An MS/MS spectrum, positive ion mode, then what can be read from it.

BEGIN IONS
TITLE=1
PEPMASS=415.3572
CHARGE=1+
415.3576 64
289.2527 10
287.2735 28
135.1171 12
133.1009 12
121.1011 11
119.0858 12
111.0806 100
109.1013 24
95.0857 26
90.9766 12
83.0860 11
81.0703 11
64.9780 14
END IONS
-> Ion formula probably C28H47O2+. Another ion of the same compound would help confirm this. tR 8.2 min.
Assigned peaks: 415.3576 C28H47O2+ precursor; 289.2527 C20H33O+; 287.2735 C21H35+; 135.1171 C10H15+; 133.1009 C10H13+; 121.1011 C9H13+; 119.0858 C9H11+; 111.0806 C7H11O+; 109.1013 C8H13+; 95.0857 C7H11+; 83.0860 C6H11+; 81.0703 C6H9+

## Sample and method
Sample origin: Rattus norvegicus
Mass spectrometer: Q Exactive
Preparation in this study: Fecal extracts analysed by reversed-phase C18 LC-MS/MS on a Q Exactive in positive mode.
Material: feces
Setting: chronic disruption of rhythms
Treatment: control diet
Project: ONR Primary - Rat - fecal
